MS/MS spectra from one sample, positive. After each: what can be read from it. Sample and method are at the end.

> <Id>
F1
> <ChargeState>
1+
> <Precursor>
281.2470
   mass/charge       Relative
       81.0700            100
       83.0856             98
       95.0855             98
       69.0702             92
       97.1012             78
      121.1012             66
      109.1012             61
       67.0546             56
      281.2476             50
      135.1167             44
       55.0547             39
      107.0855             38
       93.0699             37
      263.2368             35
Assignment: The ion is C18H33O2+. Class: Fatty Acyls. Estimated probability 1.00. RT = 309 s

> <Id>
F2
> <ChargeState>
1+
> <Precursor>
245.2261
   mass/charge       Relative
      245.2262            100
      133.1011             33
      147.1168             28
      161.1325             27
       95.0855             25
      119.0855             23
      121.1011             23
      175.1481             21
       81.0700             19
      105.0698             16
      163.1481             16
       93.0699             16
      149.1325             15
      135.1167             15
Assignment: Peaks explained: 161.1325 C12H17+, 147.1168 C11H15+, 133.1011 C10H13+. The ion is C18H29+. Estimated probability 1.00. RT = 309 s

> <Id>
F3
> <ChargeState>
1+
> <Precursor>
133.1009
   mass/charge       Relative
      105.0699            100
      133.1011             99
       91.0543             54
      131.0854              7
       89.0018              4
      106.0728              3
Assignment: Fragment formulas: 105.0699 C8H9+, 91.0543 C7H7+. The ion is C10H13+. Estimated probability 1.00. RT = 309 s

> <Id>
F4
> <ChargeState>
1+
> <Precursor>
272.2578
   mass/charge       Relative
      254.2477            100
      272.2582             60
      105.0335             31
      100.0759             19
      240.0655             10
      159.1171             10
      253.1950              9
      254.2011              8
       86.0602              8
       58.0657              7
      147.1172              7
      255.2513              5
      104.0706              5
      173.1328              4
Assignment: Fragments: 254.2477 C16H32NO+, 100.0759 C5H10NO+. Likely formula C16H33NO2 ([M+H]+, ion C16H34NO2+). Estimated probability 0.86. RT = 310 s

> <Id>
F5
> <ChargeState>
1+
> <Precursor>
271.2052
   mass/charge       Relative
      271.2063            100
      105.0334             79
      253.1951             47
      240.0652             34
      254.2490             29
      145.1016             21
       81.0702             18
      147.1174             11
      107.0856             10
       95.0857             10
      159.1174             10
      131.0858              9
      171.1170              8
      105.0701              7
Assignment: Fragment formulas: 253.1951 C19H25+, 145.1016 C11H13+, 105.0334 C7H5O+, 81.0702 C6H9+. The ion is C19H27O+. Class: Steroids and steroid derivatives. Estimated probability 1.00. RT = 312 s.
Structure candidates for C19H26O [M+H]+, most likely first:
CC12C=CC=C1C1CC=C3CC(O)CCC3(C)C1CC2: 8%
CC12CCC(O)CC1=CCC1C2CCC23CC2=CCC13: 6%
none of these: 86%

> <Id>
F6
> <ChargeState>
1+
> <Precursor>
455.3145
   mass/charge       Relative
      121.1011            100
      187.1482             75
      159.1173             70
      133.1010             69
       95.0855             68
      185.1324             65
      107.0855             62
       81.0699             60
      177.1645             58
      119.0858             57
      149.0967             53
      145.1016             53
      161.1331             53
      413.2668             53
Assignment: Assigned ions: 187.1482 C14H19+, 121.1011 C9H13+. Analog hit: Asiatic Acid | CC1CCC2(C(=O)O)CCC3(C)C(=CCC4C5(C)CC(O)C(O)C(C)(CO)C5CCC43C)C2C1C | [M+H-H2O]+ | delta -16.0313 | -CH4. Ion formula C29H43O4+. The formula is firmer than the structure. RT = 315 s

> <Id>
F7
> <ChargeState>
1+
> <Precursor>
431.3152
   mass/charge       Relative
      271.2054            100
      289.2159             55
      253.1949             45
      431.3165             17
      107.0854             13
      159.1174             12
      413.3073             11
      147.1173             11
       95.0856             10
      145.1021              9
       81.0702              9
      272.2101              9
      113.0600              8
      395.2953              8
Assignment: Fragment formulas: 289.2159 C19H29O2+, 271.2054 C19H27O+, 253.1949 C19H25+. The ion is C27H43O4+. Estimated probability 1.00. RT = 316 s

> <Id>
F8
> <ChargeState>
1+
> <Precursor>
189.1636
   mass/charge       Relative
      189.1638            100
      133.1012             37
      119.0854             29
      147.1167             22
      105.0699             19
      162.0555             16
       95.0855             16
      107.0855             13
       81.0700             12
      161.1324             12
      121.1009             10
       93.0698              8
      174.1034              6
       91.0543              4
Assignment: Main product ions: 147.1167 C11H15+, 133.1012 C10H13+, 119.0854 C9H11+, 105.0699 C8H9+. The ion is C14H21+. Estimated probability 1.00. RT = 318 s.
Structure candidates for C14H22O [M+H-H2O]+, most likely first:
C=C(C)C1CCC2(C)CCC(O)C=C2C1: 9%
CC1(O)CCC2C=CCC3C(C21)C3(C)C (in silico): 3%
CC1=CC2(C=CC(C)O2)C(C(C)C)CC1: 3%
none of these: 85%

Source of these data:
Sample origin: Mus musculus
Instrument: Q Exactive
Time: necropsy
Extract: methanol-water (1:1)
Method: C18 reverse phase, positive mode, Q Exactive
Treatment: MV
Sleep: sleep deprivation
Latitude and longitude as deposited: 42.06 N, 87.67 W
Material: stool
Strain: C57BL/6N
Project: ONR Primary - Stool
